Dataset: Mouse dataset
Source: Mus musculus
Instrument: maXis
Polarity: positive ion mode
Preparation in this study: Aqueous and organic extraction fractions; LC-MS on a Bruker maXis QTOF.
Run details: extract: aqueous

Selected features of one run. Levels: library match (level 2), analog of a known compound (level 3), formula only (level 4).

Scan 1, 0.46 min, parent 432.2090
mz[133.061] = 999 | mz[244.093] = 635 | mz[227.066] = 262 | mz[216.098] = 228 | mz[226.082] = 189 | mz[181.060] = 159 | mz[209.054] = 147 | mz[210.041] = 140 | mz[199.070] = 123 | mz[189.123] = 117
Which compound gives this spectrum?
Ion C17H30N5O8+, likely [M+H]+ of C17H29N5O8; structure open.
Candidates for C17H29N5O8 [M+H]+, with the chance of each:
CC(NC(=O)C(CCC(N)=O)NC(=O)C(N)CC(=O)O)C(=O)NC(C(=O)O)C(C)C (in silico): 0.18
other: 0.82
Peak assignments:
m/z 244.093 C9H14N3O5+ (C8H16N2O3 lost)
m/z 227.066 C9H11N2O5+
m/z 226.082 C9H12N3O4+
m/z 216.098 C8H14N3O4+
m/z 199.070 C8H11N2O4+
m/z 189.123 C8H17N2O3+
m/z 181.060 C8H9N2O3+
m/z 133.061 C4H9N2O3+

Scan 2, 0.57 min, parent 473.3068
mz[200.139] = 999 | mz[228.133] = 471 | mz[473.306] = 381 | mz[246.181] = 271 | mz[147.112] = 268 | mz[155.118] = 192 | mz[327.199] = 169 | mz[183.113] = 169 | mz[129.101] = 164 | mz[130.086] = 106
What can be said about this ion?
Ion C21H41N6O6+, likely [M+H]+ of C21H40N6O6; structure open.
Candidates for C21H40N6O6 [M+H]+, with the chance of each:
CC(C)CC(NC(=O)C(N)CC(N)=O)C(=O)NC(C(=O)NC(CCCCN)C(=O)O)C(C)C (in silico): 0.08
CCC(C)C(NC(=O)C(N)CC(N)=O)C(=O)NC(C(=O)NC(CCCCN)C(=O)O)C(C)C (in silico): 0.06
other: 0.86
Peak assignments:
m/z 473.306 C21H41N6O6+ (precursor)
m/z 327.199 C10H27N6O6+ (C11H14 lost)
m/z 246.181 C11H24N3O3+
m/z 200.139 C9H18N3O2+
m/z 183.113 C9H15N2O2+
m/z 155.118 C8H15N2O+
m/z 147.112 C6H15N2O2+
m/z 130.086 C6H12NO2+

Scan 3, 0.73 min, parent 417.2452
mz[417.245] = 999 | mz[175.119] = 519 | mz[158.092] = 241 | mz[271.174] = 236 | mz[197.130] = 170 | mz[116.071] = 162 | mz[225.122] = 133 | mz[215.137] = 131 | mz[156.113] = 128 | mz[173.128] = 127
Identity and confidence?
Ion C17H33N6O6+, likely [M+H]+ of C17H32N6O6; structure open. Class: Polypeptides.
Peak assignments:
m/z 417.245 C17H33N6O6+ (precursor)
m/z 197.130 C10H17N2O2+
m/z 175.119 C6H15N4O2+
m/z 173.128 C8H17N2O2+
m/z 158.092 C6H12N3O2+
m/z 156.113 C7H14N3O+
m/z 116.071 C5H10NO2+

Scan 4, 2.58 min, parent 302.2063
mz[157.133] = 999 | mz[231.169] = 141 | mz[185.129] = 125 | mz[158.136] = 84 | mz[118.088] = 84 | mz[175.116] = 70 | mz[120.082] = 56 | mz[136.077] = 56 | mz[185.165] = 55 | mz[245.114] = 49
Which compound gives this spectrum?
Ion C14H28N3O4+, likely [M+H]+ of C14H27N3O4; structure open.
Candidates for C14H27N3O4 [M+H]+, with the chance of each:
Ala-Ile-Val, CCC(C)C(NC(=O)C(C)N)C(=O)NC(C(=O)O)C(C)C: 0.10
Ala-Leu-Val, CC(C)CC(NC(=O)C(C)N)C(=O)NC(C(=O)O)C(C)C: 0.09
other: 0.81
Peak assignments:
m/z 231.169 C11H23N2O3+ (C3H5NO lost)
m/z 185.165 C10H21N2O+ (C4H7NO3 lost)
m/z 185.129 C9H17N2O2+ (C5H11NO2 lost)
m/z 157.133 C8H17N2O+ (C6H11NO3 lost)
m/z 136.077 C8H10NO+ (C6H18N2O3 lost)

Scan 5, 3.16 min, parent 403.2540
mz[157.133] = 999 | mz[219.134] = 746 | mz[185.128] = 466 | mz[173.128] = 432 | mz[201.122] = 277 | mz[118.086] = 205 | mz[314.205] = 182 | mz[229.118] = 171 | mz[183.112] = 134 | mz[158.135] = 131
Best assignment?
Ion C18H35N4O6+, likely [M+H]+ of C18H34N4O6; structure open.
Candidates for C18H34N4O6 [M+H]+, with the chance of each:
CC(C)CC(NC(=O)C(C)N)C(=O)NC(C(=O)NC(C(=O)O)C(C)C)C(C)O (in silico): 0.08
CCC(C)C(NC(=O)C(C)N)C(=O)NC(C(=O)NC(C(=O)O)C(C)C)C(C)O (in silico): 0.04
other: 0.88
Peak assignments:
m/z 314.205 C15H28N3O4+ (C3H7NO2 lost)
m/z 229.118 C10H17N2O4+ (C8H18N2O2 lost)
m/z 219.134 C9H19N2O4+ (C9H16N2O2 lost)
m/z 201.122 C9H17N2O3+
m/z 185.128 C9H17N2O2+
m/z 183.112 C9H15N2O2+
m/z 173.128 C8H17N2O2+
m/z 157.133 C8H17N2O+
m/z 118.086 C5H12NO2+

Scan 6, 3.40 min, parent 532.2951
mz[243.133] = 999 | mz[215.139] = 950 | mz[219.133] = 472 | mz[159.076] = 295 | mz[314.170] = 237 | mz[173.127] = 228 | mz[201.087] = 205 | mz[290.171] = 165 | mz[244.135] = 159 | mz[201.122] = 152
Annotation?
Ion C23H42N5O9+, likely [M+H]+ of C23H41N5O9; structure open.
Candidates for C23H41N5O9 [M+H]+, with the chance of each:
CCC(C)C(N)C(=O)NC(CCC(=O)O)C(=O)NC(C)C(=O)NC(CO)C(=O)NC(CC(C)C)C(=O)O (in silico): 0.08
CCC(C)C(N)C(=O)NC(CCC(=O)O)C(=O)NC(C)C(=O)NC(CO)C(=O)NC(C(=O)O)C(C)CC (in silico): 0.04
other: 0.88
Peak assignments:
m/z 290.171 C12H24N3O5+
m/z 243.133 C11H19N2O4+
m/z 219.133 C9H19N2O4+
m/z 215.139 C10H19N2O3+
m/z 201.087 C8H13N2O4+
m/z 159.076 C6H11N2O3+

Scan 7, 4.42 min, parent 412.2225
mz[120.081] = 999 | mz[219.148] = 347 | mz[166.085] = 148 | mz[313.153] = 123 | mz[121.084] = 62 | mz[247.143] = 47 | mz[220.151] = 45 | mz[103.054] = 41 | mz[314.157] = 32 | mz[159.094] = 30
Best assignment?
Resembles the [M+H]+ spectrum of Valylphenylalanine (CC(C)C(N)C(=O)NC(Cc1ccccc1)C(=O)O, m/z 265.1547); the precursor differs by +C9H9NO. Ion C23H30N3O4+, neutral C23H29N3O4. The link is tentative.
Peak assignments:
m/z 313.153 C18H21N2O3+ (C5H9NO lost)
m/z 219.148 C13H19N2O+ (C10H11NO3 lost)
m/z 166.085 C9H12NO2+
m/z 103.054 C8H7+

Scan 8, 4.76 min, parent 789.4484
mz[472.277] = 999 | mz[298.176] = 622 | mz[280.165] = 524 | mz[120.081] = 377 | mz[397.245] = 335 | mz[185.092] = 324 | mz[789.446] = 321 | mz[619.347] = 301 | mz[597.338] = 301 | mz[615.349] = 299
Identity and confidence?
Ion C38H61N8O10+, likely [M+H]+ of C38H60N8O10; structure open.
Peak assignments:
m/z 789.446 C38H61N8O10+ (precursor)
m/z 280.165 C14H22N3O3+
m/z 185.092 C8H13N2O3+

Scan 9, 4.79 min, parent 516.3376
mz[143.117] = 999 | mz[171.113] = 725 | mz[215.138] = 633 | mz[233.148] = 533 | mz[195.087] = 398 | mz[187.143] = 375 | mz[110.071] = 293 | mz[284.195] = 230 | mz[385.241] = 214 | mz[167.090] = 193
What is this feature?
Ion C24H46N5O7+, likely [M+H]+ of C24H45N5O7; structure open. Class: Carboxylic acids and derivatives.
Peak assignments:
m/z 385.241 C18H33N4O5+ (C6H13NO2 lost)
m/z 215.138 C10H19N2O3+
m/z 187.143 C9H19N2O2+
m/z 171.113 C8H15N2O2+
m/z 167.090 C6H15O5+
m/z 143.117 C7H15N2O+
m/z 110.071 C5H8N3+

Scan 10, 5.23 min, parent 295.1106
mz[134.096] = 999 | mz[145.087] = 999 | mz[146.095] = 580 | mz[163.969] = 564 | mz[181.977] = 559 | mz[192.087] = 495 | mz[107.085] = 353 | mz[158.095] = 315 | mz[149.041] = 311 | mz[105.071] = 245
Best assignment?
Ion C14H19N2O3S+, likely [M+H]+ of C14H18N2O3S; structure open.
Peak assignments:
m/z 158.095 C11H12N+ (C3H7NO3S lost)
m/z 149.041 C9H9S+ (C5H10N2O3 lost)
m/z 134.096 C9H12N+ (C5H7NO3S lost)
m/z 107.085 C8H11+ (C6H8N2O3S lost)
m/z 105.071 C8H9+ (C6H10N2O3S lost)

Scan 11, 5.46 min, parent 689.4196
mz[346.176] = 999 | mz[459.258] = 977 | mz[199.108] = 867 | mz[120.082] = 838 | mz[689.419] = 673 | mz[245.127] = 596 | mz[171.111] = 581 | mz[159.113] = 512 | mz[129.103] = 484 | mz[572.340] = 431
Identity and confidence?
Ion C35H57N6O8+, likely [M+H]+ of C35H56N6O8; structure open.
Peak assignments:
m/z 689.419 C35H57N6O8+ (precursor)
m/z 572.340 C30H46N5O6+ (C5H11NO2 lost)
m/z 346.176 C18H24N3O4+
m/z 199.108 C9H15N2O3+
m/z 159.113 C7H15N2O2+

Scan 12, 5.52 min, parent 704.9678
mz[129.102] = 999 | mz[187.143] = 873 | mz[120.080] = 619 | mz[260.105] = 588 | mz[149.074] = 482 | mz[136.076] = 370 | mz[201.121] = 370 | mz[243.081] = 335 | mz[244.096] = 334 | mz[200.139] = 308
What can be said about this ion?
C18H21BrF2KN4O16+ fits the precursor and fragments; [M+K]+ of C18H21BrF2N4O16. Structure not assigned.
Peak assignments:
m/z 201.121 C10H15F2N2+
m/z 200.139 C9H18N3O2+
m/z 187.143 C9H19N2O2+
m/z 149.074 C8H14K+

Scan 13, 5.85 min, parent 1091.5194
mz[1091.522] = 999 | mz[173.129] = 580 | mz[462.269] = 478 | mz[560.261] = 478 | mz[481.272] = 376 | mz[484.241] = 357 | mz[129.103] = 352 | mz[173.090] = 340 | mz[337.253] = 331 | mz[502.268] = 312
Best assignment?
The ion is C52H89KN2NaO14S2+. Another ion of the same compound would help confirm this.

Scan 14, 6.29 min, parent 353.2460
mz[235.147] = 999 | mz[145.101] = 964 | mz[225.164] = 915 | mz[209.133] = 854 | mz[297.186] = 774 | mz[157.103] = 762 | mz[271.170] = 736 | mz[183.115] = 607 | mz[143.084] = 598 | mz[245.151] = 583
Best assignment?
The ion is C24H33O2+. Class: Steroids and steroid derivatives. Possibly formed in the source.
Peak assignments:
m/z 297.186 C20H25O2+ (C4H8 lost)
m/z 271.170 C18H23O2+ (C6H10 lost)
m/z 235.147 C18H19+ (C6H14O2 lost)
m/z 225.164 C17H21+ (C7H12O2 lost)
m/z 209.133 C16H17+ (C8H16O2 lost)
m/z 183.115 C14H15+ (C10H18O2 lost)
m/z 157.103 C12H13+ (C12H20O2 lost)
m/z 145.101 C11H13+
m/z 143.084 C11H11+

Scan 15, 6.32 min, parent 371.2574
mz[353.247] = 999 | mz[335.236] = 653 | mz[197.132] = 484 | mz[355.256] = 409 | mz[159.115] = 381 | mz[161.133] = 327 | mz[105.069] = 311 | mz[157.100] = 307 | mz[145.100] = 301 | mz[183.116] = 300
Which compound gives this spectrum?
The ion is C24H35O3+. Class: Steroids and steroid derivatives. Possibly formed in the source.
Peak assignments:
m/z 353.247 C24H33O2+ (H2O lost)
m/z 335.236 C24H31O+ (2 H2O lost)
m/z 197.132 C15H17+ (C9H18O3 lost)
m/z 183.116 C14H15+ (C10H20O3 lost)
m/z 161.133 C12H17+
m/z 157.100 C12H13+
m/z 145.100 C11H13+
m/z 105.069 C8H9+

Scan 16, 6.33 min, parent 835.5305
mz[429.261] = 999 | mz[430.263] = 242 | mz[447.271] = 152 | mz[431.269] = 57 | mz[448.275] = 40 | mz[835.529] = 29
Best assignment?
The ion is C48H76NaO10+. Class: Steroids and steroid derivatives.

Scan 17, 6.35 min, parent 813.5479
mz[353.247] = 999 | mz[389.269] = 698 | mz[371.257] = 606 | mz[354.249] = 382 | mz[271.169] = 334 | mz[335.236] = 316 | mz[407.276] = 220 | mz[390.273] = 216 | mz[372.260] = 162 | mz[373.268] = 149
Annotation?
The ion is C48H77O10+.
Peak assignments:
m/z 389.269 C24H37O4+
m/z 371.257 C24H35O3+
m/z 353.247 C24H33O2+
m/z 335.236 C24H31O+
m/z 271.169 C18H23O2+

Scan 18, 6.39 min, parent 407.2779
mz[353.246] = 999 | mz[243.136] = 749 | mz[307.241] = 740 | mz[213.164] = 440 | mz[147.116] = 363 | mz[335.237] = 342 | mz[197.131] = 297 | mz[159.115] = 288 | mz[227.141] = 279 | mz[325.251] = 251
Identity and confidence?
Formula C24H38O5, ion [M+H]+. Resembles 3-alpha-7-beta-12-keto (CC(CCC(=O)O)C1CCC2C3C(O)CC4CC(O)CCC4(C)C3CC(=O)C12C) but not peak for peak; possibly an isomer.
Peak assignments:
m/z 353.246 C24H33O2+ (3 H2O lost)
m/z 335.237 C24H31O+ (H8O4 lost)
m/z 325.251 C23H33O+ (CH6O4 lost)
m/z 307.241 C23H31+ (CH8O5 lost)
m/z 213.164 C16H21+ (C8H18O5 lost)
m/z 197.131 C15H17+
m/z 159.115 C12H15+
m/z 147.116 C11H15+

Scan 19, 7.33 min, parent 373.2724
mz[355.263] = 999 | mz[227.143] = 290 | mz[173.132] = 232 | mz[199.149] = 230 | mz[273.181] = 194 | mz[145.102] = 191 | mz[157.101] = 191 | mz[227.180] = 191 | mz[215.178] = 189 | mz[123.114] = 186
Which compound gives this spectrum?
The ion is C24H37O3+.
Peak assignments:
m/z 355.263 C24H35O2+ (H2O lost)
m/z 227.180 C17H23+ (C7H14O3 lost)
m/z 227.143 C16H19O+ (C8H18O2 lost)
m/z 215.178 C16H23+ (C8H14O3 lost)
m/z 199.149 C15H19+ (C9H18O3 lost)
m/z 173.132 C13H17+
m/z 157.101 C12H13+
m/z 145.102 C11H13+

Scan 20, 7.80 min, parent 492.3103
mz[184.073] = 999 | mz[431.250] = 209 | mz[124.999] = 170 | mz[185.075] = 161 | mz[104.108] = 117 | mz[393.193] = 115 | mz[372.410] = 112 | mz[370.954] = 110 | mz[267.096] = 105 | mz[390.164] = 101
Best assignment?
Lipid: LPC 16:2 (C24H46NO7P, [M+H]+).
Peak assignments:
m/z 184.073 C5H15NO4P+
m/z 124.999 C2H6O4P+
m/z 104.108 C5H14NO+

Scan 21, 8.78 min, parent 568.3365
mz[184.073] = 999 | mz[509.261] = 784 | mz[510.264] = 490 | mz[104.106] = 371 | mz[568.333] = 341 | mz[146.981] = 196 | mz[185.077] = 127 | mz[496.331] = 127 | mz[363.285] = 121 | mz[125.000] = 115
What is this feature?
The ion is C28H52NNaO7P+. Class: Glycerophospholipids. Another ion of the same compound would help confirm this.
Peak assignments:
m/z 568.333 C28H52NNaO7P+ (precursor)
m/z 510.264 C24H42NNaO7P+ (C4H10 lost)
m/z 509.261 C25H43NaO7P+ (C3H9N lost)
m/z 363.285 C21H40NaO3+
m/z 146.981 C2H5NaO4P+
m/z 104.106 C5H14NO+

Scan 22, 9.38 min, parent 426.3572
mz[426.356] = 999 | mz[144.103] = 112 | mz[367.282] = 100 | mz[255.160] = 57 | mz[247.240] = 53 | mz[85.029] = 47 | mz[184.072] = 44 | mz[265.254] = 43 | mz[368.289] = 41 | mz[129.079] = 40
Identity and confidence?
Fragments are those of a acylcarnitine. Mass fits CAR 18:1, C25H47NO4, as [M+H]+.
Peak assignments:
m/z 426.356 C25H48NO4+ (precursor)
m/z 367.282 C22H39O4+ (C3H9N lost)
m/z 265.254 C18H33O+ (C7H15NO3 lost)
m/z 255.160 C14H23O4+ (C11H25N lost)
m/z 247.240 C18H31+ (C7H17NO4 lost)
m/z 144.103 C7H14NO2+
m/z 85.029 C4H5O2+

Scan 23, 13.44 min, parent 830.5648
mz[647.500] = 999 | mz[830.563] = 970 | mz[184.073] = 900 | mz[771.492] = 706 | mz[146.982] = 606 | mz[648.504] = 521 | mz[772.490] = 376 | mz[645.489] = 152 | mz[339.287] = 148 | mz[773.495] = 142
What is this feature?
The ion is C46H82NNaO8P+.
Peak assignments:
m/z 830.563 C46H82NNaO8P+ (precursor)
m/z 772.490 C42H72NNaO8P+ (C4H10 lost)
m/z 771.492 C43H73NaO8P+ (C3H9N lost)
m/z 146.982 C2H5NaO4P+

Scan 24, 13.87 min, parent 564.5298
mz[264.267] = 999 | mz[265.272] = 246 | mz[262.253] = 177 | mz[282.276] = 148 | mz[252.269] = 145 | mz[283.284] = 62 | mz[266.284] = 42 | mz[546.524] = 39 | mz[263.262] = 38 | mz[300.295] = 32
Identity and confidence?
[M+H]+ of C36H69NO3. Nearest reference: Cer 18:1;O2/18:1; the fit is partial.
Peak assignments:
m/z 546.524 C36H68NO2+ (H2O lost)
m/z 264.267 C18H34N+
m/z 252.269 C17H34N+
